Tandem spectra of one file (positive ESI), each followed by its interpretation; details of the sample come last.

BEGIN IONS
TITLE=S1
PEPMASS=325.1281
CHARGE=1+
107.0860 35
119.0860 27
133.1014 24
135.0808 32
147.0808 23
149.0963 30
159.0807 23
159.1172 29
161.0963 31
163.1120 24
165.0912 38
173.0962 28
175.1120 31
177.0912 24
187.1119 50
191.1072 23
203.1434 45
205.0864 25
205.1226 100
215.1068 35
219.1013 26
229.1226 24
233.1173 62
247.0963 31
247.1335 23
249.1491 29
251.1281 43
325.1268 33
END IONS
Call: Composition C16H21O7+; not identified further. tR 228 s.
Fragment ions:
m/z 325.1268 precursor
m/z 251.1281 C14H19O4+ loss of C2H2O3
m/z 247.1335 C15H19O3+ loss of CH2O4
m/z 229.1226 C15H17O2+ loss of CH4O5
m/z 215.1068 C14H15O2+
m/z 205.1226 C13H17O2+
m/z 205.0864 C12H13O3+
m/z 203.1434 C14H19O+
m/z 191.1072 C12H15O2+
m/z 187.1119 C13H15O+
m/z 177.0912 C11H13O2+
m/z 175.1120 C12H15O+
m/z 173.0962 C12H13O+
m/z 165.0912 C10H13O2+
m/z 163.1120 C11H15O+
m/z 161.0963 C11H13O+
m/z 159.1172 C12H15+
m/z 159.0807 C11H11O+
m/z 149.0963 C10H13O+
m/z 147.0808 C10H11O+
m/z 135.0808 C9H11O+
m/z 133.1014 C10H13+
m/z 119.0860 C9H11+
m/z 107.0860 C8H11+

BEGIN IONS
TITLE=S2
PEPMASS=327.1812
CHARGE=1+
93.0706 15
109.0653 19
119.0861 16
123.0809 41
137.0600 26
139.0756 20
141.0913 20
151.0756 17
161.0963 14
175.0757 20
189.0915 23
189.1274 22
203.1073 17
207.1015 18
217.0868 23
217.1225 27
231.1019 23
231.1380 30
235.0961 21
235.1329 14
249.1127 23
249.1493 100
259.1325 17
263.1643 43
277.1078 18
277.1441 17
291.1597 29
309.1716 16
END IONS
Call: Likely formula C17H26O6 ([M+H]+, ion C17H27O6+). tR 237 s.
Fragment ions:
m/z 309.1716 C17H25O5+ loss of H2O
m/z 291.1597 C17H23O4+ loss of 2 H2O
m/z 277.1441 C16H21O4+ loss of CH6O2
m/z 263.1643 C16H23O3+ loss of CH2O2 + H2O
m/z 249.1493 C15H21O3+ loss of C2H6O3
m/z 249.1127 C14H17O4+ loss of C3H10O2
m/z 235.1329 C14H19O3+ loss of C3H8O3
m/z 231.1380 C15H19O2+ loss of C2H8O4
m/z 231.1019 C14H15O3+ loss of C3H12O3
m/z 217.1225 C14H17O2+
m/z 189.1274 C13H17O+
m/z 175.0757 C11H11O2+
m/z 161.0963 C11H13O+
m/z 151.0756 C9H11O2+
m/z 141.0913 C8H13O2+
m/z 139.0756 C8H11O2+
m/z 137.0600 C8H9O2+
m/z 123.0809 C8H11O+
m/z 119.0861 C9H11+
m/z 109.0653 C7H9O+
m/z 93.0706 C7H9+

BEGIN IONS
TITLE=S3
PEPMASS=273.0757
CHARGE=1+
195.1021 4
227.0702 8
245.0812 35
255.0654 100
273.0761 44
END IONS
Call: Composition C15H13O5+; not identified further. tR 236 s.
Fragment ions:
m/z 273.0761 precursor
m/z 255.0654 C15H11O4+ loss of H2O
m/z 245.0812 C14H13O4+ loss of CO

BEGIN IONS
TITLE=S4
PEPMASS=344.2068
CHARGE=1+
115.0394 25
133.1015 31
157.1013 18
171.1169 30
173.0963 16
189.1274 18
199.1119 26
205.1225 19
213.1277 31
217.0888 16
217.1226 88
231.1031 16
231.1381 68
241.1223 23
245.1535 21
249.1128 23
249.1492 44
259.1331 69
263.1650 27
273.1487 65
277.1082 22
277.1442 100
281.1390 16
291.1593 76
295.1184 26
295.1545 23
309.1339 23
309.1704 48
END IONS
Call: Likely formula C17H26O6 ([M+NH4]+, ion C17H30NO6+). tR 246 s.
Fragment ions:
m/z 309.1704 C17H25O5+ loss of H2O + NH3
m/z 295.1545 C16H23O5+ loss of CH7NO
m/z 291.1593 C17H23O4+ loss of 2 H2O + NH3
m/z 281.1390 C15H21O5+ loss of C2H9NO
m/z 277.1442 C16H21O4+ loss of CH9NO2
m/z 273.1487 C17H21O3+ loss of H9NO3
m/z 263.1650 C16H23O3+ loss of CH7NO3
m/z 259.1331 C16H19O3+ loss of CH11NO3
m/z 249.1492 C15H21O3+ loss of C2H9NO3
m/z 249.1128 C14H17O4+ loss of C3H13NO2
m/z 231.1381 C15H19O2+
m/z 231.1031 C14H15O3+
m/z 217.1226 C14H17O2+
m/z 213.1277 C15H17O+
m/z 199.1119 C14H15O+
m/z 189.1274 C13H17O+
m/z 173.0963 C12H13O+
m/z 171.1169 C13H15+
m/z 157.1013 C12H13+
m/z 133.1015 C10H13+
m/z 115.0394 C5H7O3+

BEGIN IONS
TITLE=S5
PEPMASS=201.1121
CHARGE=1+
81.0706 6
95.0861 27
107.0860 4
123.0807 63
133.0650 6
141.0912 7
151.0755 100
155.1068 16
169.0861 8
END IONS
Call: Composition C10H17O4+; not identified further. tR 228 s.
Fragment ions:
m/z 169.0861 C9H13O3+ loss of CH4O
m/z 155.1068 C9H15O2+ loss of CH2O2
m/z 151.0755 C9H11O2+ loss of CH6O2
m/z 141.0912 C8H13O2+ loss of C2H4O2
m/z 133.0650 C9H9O+ loss of CH8O3
m/z 123.0807 C8H11O+ loss of C2H6O3
m/z 107.0860 C8H11+ loss of C2H6O4
m/z 95.0861 C7H11+
m/z 81.0706 C6H9+

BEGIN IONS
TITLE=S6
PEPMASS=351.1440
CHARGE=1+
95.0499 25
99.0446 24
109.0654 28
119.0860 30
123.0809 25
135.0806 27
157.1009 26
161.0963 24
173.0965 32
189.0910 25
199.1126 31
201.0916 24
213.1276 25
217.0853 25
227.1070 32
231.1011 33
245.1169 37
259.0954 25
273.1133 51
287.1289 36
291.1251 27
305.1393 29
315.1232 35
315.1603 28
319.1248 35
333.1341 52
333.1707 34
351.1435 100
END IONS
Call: Composition C18H23O7+; not identified further. tR 222 s.
Fragment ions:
m/z 351.1435 precursor
m/z 333.1341 C18H21O6+ loss of H2O
m/z 315.1232 C18H19O5+ loss of 2 H2O
m/z 305.1393 C17H21O5+ loss of CH2O2
m/z 291.1251 C16H19O5+ loss of C2H4O2
m/z 287.1289 C17H19O4+ loss of CH2O2 + H2O
m/z 273.1133 C16H17O4+ loss of C2H6O3
m/z 227.1070 C15H15O2+
m/z 213.1276 C15H17O+
m/z 201.0916 C13H13O2+
m/z 199.1126 C14H15O+
m/z 189.0910 C12H13O2+
m/z 173.0965 C12H13O+
m/z 161.0963 C11H13O+
m/z 157.1009 C12H13+
m/z 135.0806 C9H11O+
m/z 123.0809 C8H11O+
m/z 119.0860 C9H11+
m/z 109.0654 C7H9O+
m/z 99.0446 C5H7O2+
m/z 95.0499 C6H7O+

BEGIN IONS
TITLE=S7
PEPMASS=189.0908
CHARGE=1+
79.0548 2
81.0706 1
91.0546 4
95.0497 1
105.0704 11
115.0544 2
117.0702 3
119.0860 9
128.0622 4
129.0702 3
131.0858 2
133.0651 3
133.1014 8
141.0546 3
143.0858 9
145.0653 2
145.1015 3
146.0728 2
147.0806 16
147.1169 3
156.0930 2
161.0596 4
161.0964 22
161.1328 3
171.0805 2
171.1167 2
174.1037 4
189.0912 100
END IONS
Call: Composition C12H13O2+; not identified further. tR 230 s.
Fragment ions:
m/z 189.0912 precursor
m/z 171.0805 C12H11O+ loss of H2O
m/z 161.0964 C11H13O+ loss of CO
m/z 161.0596 C10H9O2+ loss of C2H4
m/z 147.0806 C10H11O+ loss of C2H2O
m/z 145.1015 C11H13+ loss of CO2
m/z 145.0653 C10H9O+ loss of C2H4O
m/z 143.0858 C11H11+ loss of CH2O2
m/z 133.1014 C10H13+ loss of C2O2
m/z 133.0651 C9H9O+ loss of C3H4O
m/z 131.0858 C10H11+ loss of C2H2O2
m/z 129.0702 C10H9+ loss of C2H4O2
m/z 128.0622 C10H8+•
m/z 119.0860 C9H11+ loss of C3H2O2
m/z 117.0702 C9H9+ loss of C3H4O2
m/z 115.0544 C9H7+ loss of C3H6O2
m/z 105.0704 C8H9+ loss of C4H4O2
m/z 95.0497 C6H7O+ loss of C6H6O
m/z 91.0546 C7H7+ loss of C5H6O2
m/z 81.0706 C6H9+
m/z 79.0548 C6H7+

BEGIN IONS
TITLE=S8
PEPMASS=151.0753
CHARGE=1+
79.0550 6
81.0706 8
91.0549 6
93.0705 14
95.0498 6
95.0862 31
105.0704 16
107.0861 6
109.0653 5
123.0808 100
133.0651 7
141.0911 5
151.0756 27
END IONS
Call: Composition C9H11O2+; not identified further. May be an in-source fragment of S5. tR 229 s.
Fragment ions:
m/z 151.0756 precursor
m/z 133.0651 C9H9O+ loss of H2O
m/z 123.0808 C8H11O+ loss of CO
m/z 109.0653 C7H9O+ loss of C2H2O
m/z 107.0861 C8H11+ loss of CO2
m/z 105.0704 C8H9+ loss of CH2O2
m/z 95.0862 C7H11+ loss of C2O2
m/z 95.0498 C6H7O+ loss of C3H4O
m/z 93.0705 C7H9+ loss of C2H2O2
m/z 91.0549 C7H7+ loss of C2H4O2
m/z 81.0706 C6H9+ loss of C3H2O2
m/z 79.0550 C6H7+ loss of C3H4O2

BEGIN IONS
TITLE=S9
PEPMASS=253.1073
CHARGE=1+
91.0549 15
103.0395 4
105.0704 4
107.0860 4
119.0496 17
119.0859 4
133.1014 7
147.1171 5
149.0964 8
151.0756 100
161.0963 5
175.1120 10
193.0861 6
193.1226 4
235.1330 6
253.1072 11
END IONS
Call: Likely formula C13H16O5 ([M+H]+, ion C13H17O5+). tR 239 s.
Ranked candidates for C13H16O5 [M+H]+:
COc1cc(CCOC(=O)CC(C)=O)ccc1O (in silico), p=8%
COc1cc(C(C)OC(C)=O)ccc1OC(C)=O, p=5%
something else, p=87%
Fragment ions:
m/z 253.1072 precursor
m/z 193.0861 C11H13O3+ loss of C2H4O2
m/z 175.1120 C12H15O+ loss of CH2O4
m/z 161.0963 C11H13O+ loss of C2H4O4
m/z 151.0756 C9H11O2+
m/z 149.0964 C10H13O+
m/z 147.1171 C11H15+
m/z 133.1014 C10H13+
m/z 119.0859 C9H11+
m/z 119.0496 C8H7O+
m/z 107.0860 C8H11+
m/z 105.0704 C8H9+
m/z 103.0395 C4H7O3+
m/z 91.0549 C7H7+

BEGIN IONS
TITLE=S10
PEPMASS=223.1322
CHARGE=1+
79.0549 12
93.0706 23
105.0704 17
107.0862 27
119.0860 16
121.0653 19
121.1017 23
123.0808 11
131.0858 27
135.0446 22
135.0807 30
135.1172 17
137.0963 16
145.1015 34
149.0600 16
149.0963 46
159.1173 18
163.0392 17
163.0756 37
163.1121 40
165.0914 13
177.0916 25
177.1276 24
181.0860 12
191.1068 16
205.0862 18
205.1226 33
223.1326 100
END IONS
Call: Composition C13H19O3+; not identified further. tR 216 s.
Fragment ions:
m/z 223.1326 precursor
m/z 205.1226 C13H17O2+ loss of H2O
m/z 191.1068 C12H15O2+ loss of CH4O
m/z 181.0860 C10H13O3+ loss of C3H6
m/z 177.1276 C12H17O+ loss of CH2O2
m/z 177.0916 C11H13O2+ loss of C2H6O
m/z 165.0914 C10H13O2+ loss of C3H6O
m/z 163.1121 C11H15O+ loss of C2H4O2
m/z 163.0756 C10H11O2+ loss of C3H8O
m/z 159.1173 C12H15+ loss of CH2O2 + H2O
m/z 149.0963 C10H13O+ loss of C3H6O2
m/z 149.0600 C9H9O2+ loss of C4H10O
m/z 145.1015 C11H13+ loss of C2H6O3
m/z 137.0963 C9H13O+ loss of C4H6O2
m/z 135.1172 C10H15+ loss of C3H4O3
m/z 135.0807 C9H11O+ loss of C4H8O2
m/z 135.0446 C8H7O2+ loss of C5H12O
m/z 131.0858 C10H11+ loss of C3H8O3
m/z 123.0808 C8H11O+
m/z 121.1017 C9H13+
m/z 121.0653 C8H9O+
m/z 119.0860 C9H11+
m/z 107.0862 C8H11+
m/z 105.0704 C8H9+
m/z 93.0706 C7H9+
m/z 79.0549 C6H7+

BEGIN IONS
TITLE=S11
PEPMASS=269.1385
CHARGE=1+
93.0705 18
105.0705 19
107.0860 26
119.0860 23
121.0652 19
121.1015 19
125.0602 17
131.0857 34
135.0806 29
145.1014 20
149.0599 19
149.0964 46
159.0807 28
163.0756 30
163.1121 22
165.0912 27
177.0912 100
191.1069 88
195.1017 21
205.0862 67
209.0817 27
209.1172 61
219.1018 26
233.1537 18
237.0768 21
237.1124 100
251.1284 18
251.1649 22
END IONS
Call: Composition C14H21O5+; not identified further. tR 247 s.
Fragment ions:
m/z 251.1284 C14H19O4+ loss of H2O
m/z 237.1124 C13H17O4+ loss of CH4O
m/z 219.1018 C13H15O3+ loss of CH6O2
m/z 209.1172 C12H17O3+ loss of C2H4O2
m/z 209.0817 C11H13O4+ loss of C3H8O
m/z 205.0862 C12H13O3+ loss of C2H8O2
m/z 195.1017 C11H15O3+ loss of C3H6O2
m/z 191.1069 C12H15O2+ loss of C2H6O3
m/z 177.0912 C11H13O2+ loss of C3H8O3
m/z 165.0912 C10H13O2+
m/z 163.1121 C11H15O+
m/z 163.0756 C10H11O2+
m/z 159.0807 C11H11O+
m/z 149.0964 C10H13O+
m/z 149.0599 C9H9O2+
m/z 145.1014 C11H13+
m/z 135.0806 C9H11O+
m/z 131.0857 C10H11+
m/z 125.0602 C7H9O2+
m/z 121.1015 C9H13+
m/z 121.0652 C8H9O+
m/z 119.0860 C9H11+
m/z 107.0860 C8H11+
m/z 105.0705 C8H9+
m/z 93.0705 C7H9+

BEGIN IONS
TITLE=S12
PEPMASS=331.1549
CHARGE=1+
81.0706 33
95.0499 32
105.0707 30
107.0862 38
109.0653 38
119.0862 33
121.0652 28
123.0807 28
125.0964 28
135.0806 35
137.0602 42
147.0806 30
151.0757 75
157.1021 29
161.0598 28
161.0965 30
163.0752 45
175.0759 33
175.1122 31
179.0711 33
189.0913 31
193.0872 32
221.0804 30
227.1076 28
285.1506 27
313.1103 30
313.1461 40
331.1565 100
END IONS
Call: Composition C19H23O5+; not identified further. tR 235 s.
Fragment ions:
m/z 331.1565 precursor
m/z 313.1461 C19H21O4+ loss of H2O
m/z 285.1506 C18H21O3+ loss of CH2O2
m/z 227.1076 C15H15O2+
m/z 193.0872 C11H13O3+
m/z 189.0913 C12H13O2+
m/z 179.0711 C10H11O3+
m/z 175.1122 C12H15O+
m/z 175.0759 C11H11O2+
m/z 163.0752 C10H11O2+
m/z 161.0965 C11H13O+
m/z 161.0598 C10H9O2+
m/z 157.1021 C12H13+
m/z 151.0757 C9H11O2+
m/z 147.0806 C10H11O+
m/z 137.0602 C8H9O2+
m/z 135.0806 C9H11O+
m/z 125.0964 C8H13O+
m/z 123.0807 C8H11O+
m/z 121.0652 C8H9O+
m/z 119.0862 C9H11+
m/z 109.0653 C7H9O+
m/z 107.0862 C8H11+
m/z 105.0707 C8H9+
m/z 95.0499 C6H7O+
m/z 81.0706 C6H9+

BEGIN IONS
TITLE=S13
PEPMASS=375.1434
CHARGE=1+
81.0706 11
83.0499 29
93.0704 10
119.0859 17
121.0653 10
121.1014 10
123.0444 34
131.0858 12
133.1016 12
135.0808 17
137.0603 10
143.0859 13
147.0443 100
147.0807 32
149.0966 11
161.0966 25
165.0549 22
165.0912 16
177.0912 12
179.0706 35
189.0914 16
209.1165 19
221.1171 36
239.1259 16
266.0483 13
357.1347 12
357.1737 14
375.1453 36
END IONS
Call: Composition C20H23O7+; not identified further. tR 239 s.
Fragment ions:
m/z 375.1453 precursor
m/z 357.1347 C20H21O6+ loss of H2O
m/z 189.0914 C12H13O2+
m/z 179.0706 C10H11O3+
m/z 177.0912 C11H13O2+
m/z 165.0912 C10H13O2+
m/z 165.0549 C9H9O3+
m/z 161.0966 C11H13O+
m/z 149.0966 C10H13O+
m/z 147.0807 C10H11O+
m/z 147.0443 C9H7O2+
m/z 143.0859 C11H11+
m/z 137.0603 C8H9O2+
m/z 135.0808 C9H11O+
m/z 133.1016 C10H13+
m/z 131.0858 C10H11+
m/z 123.0444 C7H7O2+
m/z 121.1014 C9H13+
m/z 121.0653 C8H9O+
m/z 119.0859 C9H11+
m/z 93.0704 C7H9+
m/z 83.0499 C5H7O+
m/z 81.0706 C6H9+

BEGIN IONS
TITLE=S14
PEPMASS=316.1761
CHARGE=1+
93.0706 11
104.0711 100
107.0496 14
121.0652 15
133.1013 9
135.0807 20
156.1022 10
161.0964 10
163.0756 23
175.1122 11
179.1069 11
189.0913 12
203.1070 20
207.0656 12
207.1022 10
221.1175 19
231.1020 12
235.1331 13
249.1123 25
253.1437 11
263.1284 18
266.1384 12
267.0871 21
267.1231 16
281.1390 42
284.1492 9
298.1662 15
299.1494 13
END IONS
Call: Composition C15H26NO6+; not identified further. tR 237 s.
Fragment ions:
m/z 299.1494 C15H23O6+ loss of NH3
m/z 298.1662 C15H24NO5+ loss of H2O
m/z 281.1390 C15H21O5+ loss of H2O + NH3
m/z 267.1231 C14H19O5+ loss of CH7NO
m/z 263.1284 C15H19O4+ loss of 2 H2O + NH3
m/z 253.1437 C14H21O4+ loss of CH5NO2
m/z 249.1123 C14H17O4+ loss of CH9NO2
m/z 235.1331 C14H19O3+ loss of CH7NO3
m/z 231.1020 C14H15O3+ loss of CH11NO3
m/z 221.1175 C13H17O3+ loss of C2H9NO3
m/z 207.1022 C12H15O3+
m/z 203.1070 C13H15O2+
m/z 189.0913 C12H13O2+
m/z 179.1069 C11H15O2+
m/z 175.1122 C12H15O+
m/z 163.0756 C10H11O2+
m/z 161.0964 C11H13O+
m/z 156.1022 C8H14NO2+
m/z 135.0807 C9H11O+
m/z 133.1013 C10H13+
m/z 121.0652 C8H9O+
m/z 107.0496 C7H7O+
m/z 93.0706 C7H9+

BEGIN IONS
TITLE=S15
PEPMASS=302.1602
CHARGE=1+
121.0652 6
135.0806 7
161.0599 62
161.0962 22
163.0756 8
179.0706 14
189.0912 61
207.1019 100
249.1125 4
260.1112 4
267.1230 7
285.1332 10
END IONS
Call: Likely formula C14H20O6 ([M+NH4]+, ion C14H24NO6+). tR 210 s.
Fragment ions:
m/z 267.1230 C14H19O5+ loss of H2O + NH3
m/z 249.1125 C14H17O4+ loss of 2 H2O + NH3
m/z 207.1019 C12H15O3+ loss of C2H9NO3
m/z 189.0912 C12H13O2+
m/z 163.0756 C10H11O2+
m/z 161.0962 C11H13O+
m/z 161.0599 C10H9O2+
m/z 135.0806 C9H11O+
m/z 121.0652 C8H9O+

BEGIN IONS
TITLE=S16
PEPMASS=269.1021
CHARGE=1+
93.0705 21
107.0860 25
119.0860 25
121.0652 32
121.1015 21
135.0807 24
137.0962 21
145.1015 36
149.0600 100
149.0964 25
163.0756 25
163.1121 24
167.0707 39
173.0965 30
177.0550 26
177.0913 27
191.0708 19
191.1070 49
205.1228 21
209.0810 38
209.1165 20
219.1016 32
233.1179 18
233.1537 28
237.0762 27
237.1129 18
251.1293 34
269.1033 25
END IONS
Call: Composition C13H17O6+; not identified further. tR 218 s.
Fragment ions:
m/z 269.1033 precursor
m/z 237.0762 C12H13O5+ loss of CH4O
m/z 209.0810 C11H13O4+ loss of C2H4O2
m/z 191.1070 C12H15O2+ loss of CH2O4
m/z 191.0708 C11H11O3+ loss of C2H6O3
m/z 177.0913 C11H13O2+ loss of C2H4O4
m/z 177.0550 C10H9O3+ loss of C3H8O3
m/z 173.0965 C12H13O+ loss of CH4O5
m/z 167.0707 C9H11O3+
m/z 163.1121 C11H15O+
m/z 163.0756 C10H11O2+
m/z 149.0964 C10H13O+
m/z 149.0600 C9H9O2+
m/z 145.1015 C11H13+
m/z 137.0962 C9H13O+
m/z 135.0807 C9H11O+
m/z 121.1015 C9H13+
m/z 121.0652 C8H9O+
m/z 119.0860 C9H11+
m/z 107.0860 C8H11+
m/z 93.0705 C7H9+

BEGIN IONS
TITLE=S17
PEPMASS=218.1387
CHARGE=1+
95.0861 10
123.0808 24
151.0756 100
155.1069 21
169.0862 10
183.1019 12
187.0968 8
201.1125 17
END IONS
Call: Composition C10H20NO4+; not identified further. tR 229 s.
Fragment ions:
m/z 201.1125 C10H17O4+ loss of NH3
m/z 187.0968 C9H15O4+ loss of CH5N
m/z 183.1019 C10H15O3+ loss of H2O + NH3
m/z 169.0862 C9H13O3+ loss of CH7NO
m/z 155.1069 C9H15O2+ loss of CH5NO2
m/z 151.0756 C9H11O2+ loss of CH9NO2
m/z 123.0808 C8H11O+ loss of C2H9NO3
m/z 95.0861 C7H11+

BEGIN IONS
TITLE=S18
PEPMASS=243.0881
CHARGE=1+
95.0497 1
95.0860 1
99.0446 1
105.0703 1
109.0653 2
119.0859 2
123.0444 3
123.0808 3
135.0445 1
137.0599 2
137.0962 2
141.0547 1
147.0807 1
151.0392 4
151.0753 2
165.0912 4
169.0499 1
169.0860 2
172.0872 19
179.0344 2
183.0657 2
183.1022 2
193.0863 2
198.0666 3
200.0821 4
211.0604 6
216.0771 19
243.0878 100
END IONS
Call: Composition C12H11N4O2+; not identified further. tR 218 s.
Fragment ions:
m/z 243.0878 precursor
m/z 216.0771 C11H10N3O2+ loss of HCN
m/z 200.0821 C11H10N3O+ loss of HNCO
m/z 198.0666 C11H8N3O+ loss of CH3NO
m/z 172.0872 C10H10N3+ loss of C2HNO2
m/z 151.0392 C6H5N3O2+•
m/z 147.0807 C10H11O+ loss of C2N4O
m/z 137.0599 C8H9O2+
m/z 135.0445 C8H7O2+
m/z 123.0444 C7H7O2+
m/z 119.0859 C9H11+
m/z 105.0703 C8H9+
m/z 99.0446 C5H7O2+
m/z 95.0497 C6H7O+

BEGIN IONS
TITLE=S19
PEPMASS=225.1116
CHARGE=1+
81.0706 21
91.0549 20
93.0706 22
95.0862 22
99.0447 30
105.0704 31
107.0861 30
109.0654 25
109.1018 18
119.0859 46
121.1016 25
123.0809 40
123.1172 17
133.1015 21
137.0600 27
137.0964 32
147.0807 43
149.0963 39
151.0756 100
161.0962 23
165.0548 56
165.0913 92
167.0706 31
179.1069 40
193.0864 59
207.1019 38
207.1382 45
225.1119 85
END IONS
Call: Composition C12H17O4+; not identified further. tR 224 s.
Fragment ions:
m/z 225.1119 precursor
m/z 207.1019 C12H15O3+ loss of H2O
m/z 193.0864 C11H13O3+ loss of CH4O
m/z 179.1069 C11H15O2+ loss of CH2O2
m/z 167.0706 C9H11O3+ loss of C3H6O
m/z 165.0913 C10H13O2+ loss of C2H4O2
m/z 165.0548 C9H9O3+ loss of C3H8O
m/z 161.0962 C11H13O+ loss of CH2O2 + H2O
m/z 151.0756 C9H11O2+ loss of C3H6O2
m/z 149.0963 C10H13O+ loss of C2H4O3
m/z 147.0807 C10H11O+ loss of C2H6O3
m/z 137.0964 C9H13O+ loss of C3H4O3
m/z 137.0600 C8H9O2+ loss of C4H8O2
m/z 133.1015 C10H13+ loss of C2H4O4
m/z 123.1172 C9H15+
m/z 123.0809 C8H11O+
m/z 121.1016 C9H13+
m/z 119.0859 C9H11+
m/z 109.1018 C8H13+
m/z 109.0654 C7H9O+
m/z 107.0861 C8H11+
m/z 105.0704 C8H9+
m/z 99.0447 C5H7O2+
m/z 95.0862 C7H11+
m/z 93.0706 C7H9+
m/z 91.0549 C7H7+
m/z 81.0706 C6H9+

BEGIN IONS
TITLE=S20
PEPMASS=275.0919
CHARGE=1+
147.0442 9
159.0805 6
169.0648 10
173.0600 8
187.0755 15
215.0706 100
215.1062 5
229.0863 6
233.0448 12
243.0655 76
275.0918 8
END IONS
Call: Composition C15H15O5+; not identified further. tR 246 s.
Fragment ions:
m/z 275.0918 precursor
m/z 243.0655 C14H11O4+ loss of CH4O
m/z 233.0448 C12H9O5+ loss of C3H6
m/z 229.0863 C14H13O3+ loss of CH2O2
m/z 215.0706 C13H11O3+ loss of C2H4O2
m/z 187.0755 C12H11O2+ loss of C3H4O3
m/z 173.0600 C11H9O2+
m/z 169.0648 C12H9O+
m/z 159.0805 C11H11O+
m/z 147.0442 C9H7O2+

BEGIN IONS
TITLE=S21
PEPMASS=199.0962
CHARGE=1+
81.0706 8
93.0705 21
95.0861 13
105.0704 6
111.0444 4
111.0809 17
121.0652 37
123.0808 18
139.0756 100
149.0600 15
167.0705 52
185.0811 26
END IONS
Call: Likely formula C10H14O4 ([M+H]+, ion C10H15O4+). tR 224 s.
Fragment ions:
m/z 185.0811 C9H13O4+ loss of CH2
m/z 167.0705 C9H11O3+ loss of CH4O
m/z 149.0600 C9H9O2+ loss of CH6O2
m/z 139.0756 C8H11O2+ loss of C2H4O2
m/z 123.0808 C8H11O+ loss of C2H4O3
m/z 121.0652 C8H9O+ loss of C2H6O3
m/z 111.0809 C7H11O+ loss of C3H4O3
m/z 111.0444 C6H7O2+ loss of C4H8O2
m/z 105.0704 C8H9+ loss of C2H6O4
m/z 95.0861 C7H11+
m/z 93.0705 C7H9+
m/z 81.0706 C6H9+

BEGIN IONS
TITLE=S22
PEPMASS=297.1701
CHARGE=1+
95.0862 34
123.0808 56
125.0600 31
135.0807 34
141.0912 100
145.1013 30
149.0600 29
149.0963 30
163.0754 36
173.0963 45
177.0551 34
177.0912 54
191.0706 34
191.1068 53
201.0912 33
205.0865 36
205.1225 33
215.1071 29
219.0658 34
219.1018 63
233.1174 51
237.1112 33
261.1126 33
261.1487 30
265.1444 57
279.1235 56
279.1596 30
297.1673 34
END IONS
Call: Composition C16H25O5+; not identified further. tR 210 s.
Fragment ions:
m/z 279.1596 C16H23O4+ loss of H2O
m/z 265.1444 C15H21O4+ loss of CH4O
m/z 261.1487 C16H21O3+ loss of 2 H2O
m/z 233.1174 C14H17O3+ loss of C2H8O2
m/z 219.1018 C13H15O3+ loss of C3H10O2
m/z 215.1071 C14H15O2+ loss of C2H10O3
m/z 205.1225 C13H17O2+ loss of C3H8O3
m/z 201.0912 C13H13O2+ loss of C3H12O3
m/z 191.1068 C12H15O2+
m/z 177.0912 C11H13O2+
m/z 163.0754 C10H11O2+
m/z 149.0963 C10H13O+
m/z 149.0600 C9H9O2+
m/z 145.1013 C11H13+
m/z 141.0912 C8H13O2+
m/z 135.0807 C9H11O+
m/z 125.0600 C7H9O2+
m/z 123.0808 C8H11O+
m/z 95.0862 C7H11+

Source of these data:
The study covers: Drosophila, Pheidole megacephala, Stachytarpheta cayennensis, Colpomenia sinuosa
Instrument: Q Exactive
Latitude and longitude as deposited: 21.63 N, 158.05 W
Extract: methanol (100%)
Material: seawater dissolved organic matter
Method: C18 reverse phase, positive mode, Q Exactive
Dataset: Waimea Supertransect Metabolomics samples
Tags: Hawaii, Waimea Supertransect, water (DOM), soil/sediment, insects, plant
